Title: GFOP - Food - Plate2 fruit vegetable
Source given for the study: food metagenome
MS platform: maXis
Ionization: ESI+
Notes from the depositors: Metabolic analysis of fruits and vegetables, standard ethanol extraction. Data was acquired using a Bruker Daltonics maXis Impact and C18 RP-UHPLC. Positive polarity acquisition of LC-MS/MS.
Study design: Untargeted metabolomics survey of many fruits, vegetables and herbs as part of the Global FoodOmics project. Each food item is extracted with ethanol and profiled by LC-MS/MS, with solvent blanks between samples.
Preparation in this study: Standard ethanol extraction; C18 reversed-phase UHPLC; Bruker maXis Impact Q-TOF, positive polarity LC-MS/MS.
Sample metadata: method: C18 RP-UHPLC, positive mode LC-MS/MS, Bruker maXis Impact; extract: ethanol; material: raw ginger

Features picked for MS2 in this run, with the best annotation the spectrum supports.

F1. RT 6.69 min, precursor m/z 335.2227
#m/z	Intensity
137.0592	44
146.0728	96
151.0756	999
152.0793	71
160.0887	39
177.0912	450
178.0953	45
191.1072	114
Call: Fragment formulas: 177.0912 C11H13O2+, 151.0756 C9H11O2+. Composition C20H31O4+; not identified further.

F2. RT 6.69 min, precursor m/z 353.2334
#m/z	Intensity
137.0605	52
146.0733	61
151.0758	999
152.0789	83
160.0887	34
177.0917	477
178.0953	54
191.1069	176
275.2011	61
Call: Likely formula C20H32O5 ([M+H]+, ion C20H33O5+). Class: Fatty Acyls.
Structure candidates for C20H32O5 [M+H]+, most likely first: CCCCCC(O)CC(CCc1ccc(OC)c(OC)c1)OC(C)=O 28%; CCCCCC(CC(O)CCc1ccc(OC)c(OC)c1)OC(C)=O 10%; something else 62%

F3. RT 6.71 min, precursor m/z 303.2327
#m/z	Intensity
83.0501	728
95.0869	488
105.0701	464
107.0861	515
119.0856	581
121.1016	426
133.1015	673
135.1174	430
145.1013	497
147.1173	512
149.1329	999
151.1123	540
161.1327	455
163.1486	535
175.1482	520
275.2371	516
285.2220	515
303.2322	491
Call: Peaks explained: 163.1486 C12H19+, 151.1123 C10H15O+, 149.1329 C11H17+, 133.1015 C10H13+, 119.0856 C9H11+, 83.0501 C5H7O+. Composition C20H31O2+; not identified further.

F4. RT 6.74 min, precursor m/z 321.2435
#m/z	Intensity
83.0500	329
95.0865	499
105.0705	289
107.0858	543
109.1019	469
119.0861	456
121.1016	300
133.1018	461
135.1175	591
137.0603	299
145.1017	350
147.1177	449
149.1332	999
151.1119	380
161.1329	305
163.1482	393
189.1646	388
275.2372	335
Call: Peaks explained: 149.1332 C11H17+, 135.1175 C10H15+, 107.0858 C8H11+. Composition C20H33O3+; not identified further.

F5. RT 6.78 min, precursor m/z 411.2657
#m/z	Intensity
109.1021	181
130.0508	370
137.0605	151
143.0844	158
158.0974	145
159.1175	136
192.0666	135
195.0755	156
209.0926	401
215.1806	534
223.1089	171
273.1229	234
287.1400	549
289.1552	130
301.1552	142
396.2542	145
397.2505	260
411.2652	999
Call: Main product ions: 397.2505 C24H33N2O3+, 287.1400 C16H19N2O3+, 215.1806 C16H23+, 209.0926 C10H13N2O3+, 130.0508 C5H8NO3+, 109.1021 C8H13+. Best ion formula, uncertain: C25H35N2O3+.

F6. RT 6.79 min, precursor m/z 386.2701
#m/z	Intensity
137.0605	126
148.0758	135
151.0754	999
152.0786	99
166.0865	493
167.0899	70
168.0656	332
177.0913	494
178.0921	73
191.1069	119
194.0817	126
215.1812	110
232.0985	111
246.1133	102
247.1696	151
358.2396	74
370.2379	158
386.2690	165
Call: Fragments: 177.0913 C11H13O2+, 168.0656 C8H10NO3+, 166.0865 C9H12NO2+, 151.0754 C9H11O2+. Likely formula C24H35NO3 ([M+H]+, ion C24H36NO3+).
Structure candidates for C24H35NO3 [M+H]+, most likely first: COc1ccc(CNCCC(c2ccc(OC(C)C)cc2)C(C)C)cc1OC 6%; COc1ccc(C(CCNCc2ccc(OC)c(OC)c2)CCC(C)C)cc1 5%; something else 89%

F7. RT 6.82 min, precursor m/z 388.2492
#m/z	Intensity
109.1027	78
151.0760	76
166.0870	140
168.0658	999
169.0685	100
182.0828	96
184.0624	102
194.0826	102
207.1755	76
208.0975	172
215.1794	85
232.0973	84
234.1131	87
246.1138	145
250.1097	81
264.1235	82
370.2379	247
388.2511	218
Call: Assigned ions: 370.2379 C23H32NO3+, 208.0975 C11H14NO3+, 168.0658 C8H10NO3+. Likely formula C23H33NO4 ([M+H]+, ion C23H34NO4+).

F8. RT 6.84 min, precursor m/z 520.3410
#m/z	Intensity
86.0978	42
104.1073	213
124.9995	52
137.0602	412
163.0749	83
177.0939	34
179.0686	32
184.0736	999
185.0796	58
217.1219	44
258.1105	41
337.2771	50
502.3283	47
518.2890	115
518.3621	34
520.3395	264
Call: Fragment formulas: 184.0736 C5H15NO4P+, 104.1073 C5H14NO+. lysophosphatidylcholine; LPC 18:2; C26H50NO7P; [M+H]+.

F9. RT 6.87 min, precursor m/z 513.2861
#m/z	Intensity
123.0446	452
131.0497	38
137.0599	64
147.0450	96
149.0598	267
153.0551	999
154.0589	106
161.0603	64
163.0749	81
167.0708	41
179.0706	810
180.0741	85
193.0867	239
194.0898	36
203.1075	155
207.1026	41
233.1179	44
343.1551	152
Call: Main product ions: 179.0706 C10H11O3+, 153.0551 C8H9O3+, 149.0598 C9H9O2+, 123.0446 C7H7O2+. Composition C30H41O7+; not identified further.

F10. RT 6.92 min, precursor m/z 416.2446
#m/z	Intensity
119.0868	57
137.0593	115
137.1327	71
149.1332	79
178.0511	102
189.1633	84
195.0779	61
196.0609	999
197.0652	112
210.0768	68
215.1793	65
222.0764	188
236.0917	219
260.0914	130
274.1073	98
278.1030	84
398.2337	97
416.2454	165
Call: Peaks explained: 260.0914 C14H14NO4+, 236.0917 C12H14NO4+, 222.0764 C11H12NO4+, 196.0609 C9H10NO4+. Formula C24H33NO5 ([M+H]+), rings plus double bonds: 9. No structure assigned.

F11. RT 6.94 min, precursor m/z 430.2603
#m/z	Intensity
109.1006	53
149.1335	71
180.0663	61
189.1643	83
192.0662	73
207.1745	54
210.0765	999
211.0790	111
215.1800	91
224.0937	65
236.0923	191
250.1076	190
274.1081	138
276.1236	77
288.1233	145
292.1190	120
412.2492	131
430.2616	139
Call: Fragments: 288.1233 C16H18NO4+, 250.1076 C13H16NO4+, 236.0923 C12H14NO4+, 210.0765 C10H12NO4+. Composition C25H36NO5+; not identified further.

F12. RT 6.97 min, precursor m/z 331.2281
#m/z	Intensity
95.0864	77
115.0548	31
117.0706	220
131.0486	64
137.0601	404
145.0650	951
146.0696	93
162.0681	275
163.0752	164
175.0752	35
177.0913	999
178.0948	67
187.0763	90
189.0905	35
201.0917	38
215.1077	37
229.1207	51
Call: Fragment formulas: 177.0913 C11H13O2+, 145.0650 C10H9O+, 117.0706 C9H9+. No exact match. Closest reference: 6-Gingerol, CCCCCC(O)CC(=O)CCc1ccc(O)c(OC)c1 ([M+H-H2O]+ 277.1798), shifted by +54.0470 (+C4H6). Ion formula C21H31O3+. Treat the relationship as a lead only.

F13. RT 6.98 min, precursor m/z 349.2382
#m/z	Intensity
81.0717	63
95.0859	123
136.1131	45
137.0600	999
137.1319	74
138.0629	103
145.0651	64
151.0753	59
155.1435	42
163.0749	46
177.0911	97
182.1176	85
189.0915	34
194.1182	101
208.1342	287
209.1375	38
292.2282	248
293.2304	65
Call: Composition C21H33O4+; not identified further. Another ion of the same compound would help confirm this.

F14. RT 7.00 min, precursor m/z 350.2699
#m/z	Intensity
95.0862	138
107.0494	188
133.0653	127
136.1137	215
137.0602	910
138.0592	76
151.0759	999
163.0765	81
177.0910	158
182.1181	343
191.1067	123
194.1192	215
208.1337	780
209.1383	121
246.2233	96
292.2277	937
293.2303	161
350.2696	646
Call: Assigned ions: 292.2277 C18H30NO2+, 208.1337 C12H18NO2+, 182.1181 C10H16NO2+, 151.0759 C9H11O2+. Likely formula C21H35NO3 ([M+H]+, ion C21H36NO3+).

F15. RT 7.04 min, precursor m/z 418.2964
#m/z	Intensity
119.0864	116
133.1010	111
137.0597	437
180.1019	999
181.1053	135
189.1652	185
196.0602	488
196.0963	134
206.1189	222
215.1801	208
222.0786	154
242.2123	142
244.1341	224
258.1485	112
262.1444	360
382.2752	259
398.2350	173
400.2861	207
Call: Fragment formulas: 382.2752 C25H36NO2+, 262.1444 C15H20NO3+, 244.1341 C15H18NO2+, 206.1189 C12H16NO2+, 196.0602 C9H10NO4+, 180.1019 C10H14NO2+. Composition C25H40NO4+; not identified further.

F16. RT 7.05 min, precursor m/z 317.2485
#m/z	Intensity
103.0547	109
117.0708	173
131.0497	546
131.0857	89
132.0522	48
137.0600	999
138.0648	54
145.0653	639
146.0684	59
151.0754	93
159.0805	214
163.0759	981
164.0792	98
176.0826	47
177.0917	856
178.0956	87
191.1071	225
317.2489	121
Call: Fragment formulas: 191.1071 C12H15O2+, 177.0917 C11H13O2+, 163.0759 C10H11O2+, 159.0805 C11H11O+, 145.0653 C10H9O+, 131.0497 C9H7O+. Composition C21H33O2+; not identified further.
Structure candidates, most likely first: CCCCCCCCCC=CC(O)CCc1ccc(O)c(OC)c1 as [M+H-H2O]+ (in silico) 6%; 1-(4-hydroxy-3-methoxyphenyl)tetradecane-3,5-diol, CCCCCCCCCC(O)CC(O)CCc1ccc(O)c(OC)c1 as [M+H-2H2O]+ 5%; something else 89%

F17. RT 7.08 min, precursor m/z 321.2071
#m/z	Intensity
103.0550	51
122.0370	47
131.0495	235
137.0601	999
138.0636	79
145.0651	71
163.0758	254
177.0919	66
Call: Peaks explained: 177.0919 C11H13O2+, 163.0758 C10H11O2+, 145.0651 C10H9O+, 131.0495 C9H7O+, 103.0550 C8H7+. Composition C19H29O4+; not identified further.

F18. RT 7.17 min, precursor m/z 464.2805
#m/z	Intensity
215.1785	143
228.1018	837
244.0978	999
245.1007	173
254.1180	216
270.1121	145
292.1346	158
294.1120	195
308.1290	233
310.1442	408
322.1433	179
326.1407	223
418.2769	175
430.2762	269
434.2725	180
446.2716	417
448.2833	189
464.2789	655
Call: Peaks explained: 446.2716 C29H36NO3+, 244.0978 C14H14NO3+, 228.1018 C14H14NO2+. Best ion formula, uncertain: C29H38NO4+.

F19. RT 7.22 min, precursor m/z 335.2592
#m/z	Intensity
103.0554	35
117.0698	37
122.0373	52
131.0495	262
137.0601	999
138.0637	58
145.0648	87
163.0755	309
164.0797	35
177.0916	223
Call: Assigned ions: 177.0916 C11H13O2+, 163.0755 C10H11O2+, 131.0495 C9H7O+. Composition C21H35O3+; not identified further. Class: Phenols.

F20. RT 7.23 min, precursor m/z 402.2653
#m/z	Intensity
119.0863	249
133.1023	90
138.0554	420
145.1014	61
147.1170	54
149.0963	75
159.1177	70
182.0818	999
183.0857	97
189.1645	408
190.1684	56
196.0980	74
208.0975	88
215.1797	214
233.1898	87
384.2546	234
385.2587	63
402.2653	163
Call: Main product ions: 189.1645 C14H21+, 182.0818 C9H12NO3+, 138.0554 C7H8NO2+. Likely formula C24H35NO4 ([M+H]+, ion C24H36NO4+).

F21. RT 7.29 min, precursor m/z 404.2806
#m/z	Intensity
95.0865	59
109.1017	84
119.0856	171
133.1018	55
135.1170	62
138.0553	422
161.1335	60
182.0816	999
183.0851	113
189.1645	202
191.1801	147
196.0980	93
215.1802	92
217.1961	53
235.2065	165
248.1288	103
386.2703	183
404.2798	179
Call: Fragment formulas: 189.1645 C14H21+, 182.0816 C9H12NO3+, 138.0553 C7H8NO2+. Likely formula C24H37NO4 ([M+H]+, ion C24H38NO4+).

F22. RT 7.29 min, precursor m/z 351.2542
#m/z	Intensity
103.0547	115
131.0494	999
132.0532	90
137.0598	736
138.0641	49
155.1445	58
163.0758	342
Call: Main product ions: 163.0758 C10H11O2+, 155.1445 C10H19O+, 131.0494 C9H7O+, 103.0547 C8H7+. Likely formula C21H34O4 ([M+H]+, ion C21H35O4+). Class: Phenols.
Structure candidates for C21H34O4 [M+H]+, most likely first: CCCCCCCCCC(=O)CC(O)CCc1ccc(O)c(OC)c1 (in silico) 16%; something else 84%

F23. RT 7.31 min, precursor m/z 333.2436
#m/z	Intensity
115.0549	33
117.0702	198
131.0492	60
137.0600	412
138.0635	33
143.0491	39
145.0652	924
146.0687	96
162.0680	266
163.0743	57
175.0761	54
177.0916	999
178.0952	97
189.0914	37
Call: Assigned ions: 177.0916 C11H13O2+, 145.0652 C10H9O+, 131.0492 C9H7O+, 117.0702 C9H9+. Composition C21H33O3+; not identified further. Class: Phenols.

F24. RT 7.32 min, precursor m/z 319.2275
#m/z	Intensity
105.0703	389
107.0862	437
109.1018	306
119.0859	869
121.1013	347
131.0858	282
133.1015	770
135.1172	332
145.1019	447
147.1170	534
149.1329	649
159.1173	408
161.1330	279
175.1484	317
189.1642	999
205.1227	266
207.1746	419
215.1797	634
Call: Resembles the [M+H-H2O]+ spectrum of Agatholal (C=C1CCC2C(C)(C=O)CCCC2(C)C1CCC(C)=CCO, m/z 287.2369); the precursor differs by +O2. Ion formula C20H31O3+. The formula is firmer than the structure.

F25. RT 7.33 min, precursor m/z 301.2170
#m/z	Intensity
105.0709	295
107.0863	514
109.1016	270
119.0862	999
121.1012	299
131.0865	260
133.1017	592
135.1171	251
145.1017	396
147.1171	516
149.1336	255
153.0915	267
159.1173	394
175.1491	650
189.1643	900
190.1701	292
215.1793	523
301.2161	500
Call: Fragments: 189.1643 C14H21+, 175.1491 C13H19+, 133.1017 C10H13+, 119.0862 C9H11+. Composition C20H29O2+; not identified further.

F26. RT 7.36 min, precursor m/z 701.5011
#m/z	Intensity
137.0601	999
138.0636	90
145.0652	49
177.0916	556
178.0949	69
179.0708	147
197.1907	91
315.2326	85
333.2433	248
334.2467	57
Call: Main product ions: 333.2433 C21H33O3+, 315.2326 C21H31O2+, 197.1907 C13H25O+, 179.0708 C10H11O3+, 177.0916 C11H13O2+, 145.0652 C10H9O+. Composition C42H69O8+; not identified further. Class: Phenols.
Structure candidates for C21H34O4 [2M+H]+, most likely first: 10-Gingerol, CCCCCCCCCC(O)CC(=O)CCc1ccc(O)c(OC)c1 30%; something else 70%

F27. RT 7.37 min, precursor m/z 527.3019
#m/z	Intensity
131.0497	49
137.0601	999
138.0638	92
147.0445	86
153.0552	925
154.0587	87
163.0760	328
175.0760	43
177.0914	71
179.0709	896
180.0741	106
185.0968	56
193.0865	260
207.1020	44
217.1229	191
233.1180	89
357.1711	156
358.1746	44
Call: Fragments: 357.1711 C21H25O5+, 217.1229 C14H17O2+, 193.0865 C11H13O3+, 179.0709 C10H11O3+, 163.0760 C10H11O2+, 153.0552 C8H9O3+. Composition C31H43O7+; not identified further.

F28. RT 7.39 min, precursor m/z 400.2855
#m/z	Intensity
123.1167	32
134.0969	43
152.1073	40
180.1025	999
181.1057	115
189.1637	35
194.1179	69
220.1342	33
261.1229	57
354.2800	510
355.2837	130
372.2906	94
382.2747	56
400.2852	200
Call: Assigned ions: 354.2800 C24H36NO+, 180.1025 C10H14NO2+. Best ion formula, uncertain: C25H38NO3+.

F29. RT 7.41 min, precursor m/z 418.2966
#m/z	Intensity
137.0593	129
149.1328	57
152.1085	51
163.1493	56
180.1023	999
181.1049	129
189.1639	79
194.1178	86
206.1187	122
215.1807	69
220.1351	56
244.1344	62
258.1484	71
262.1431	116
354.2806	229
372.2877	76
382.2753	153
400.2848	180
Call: Fragments: 400.2848 C25H38NO3+, 354.2806 C24H36NO+, 180.1023 C10H14NO2+. Composition C25H40NO4+; not identified further.
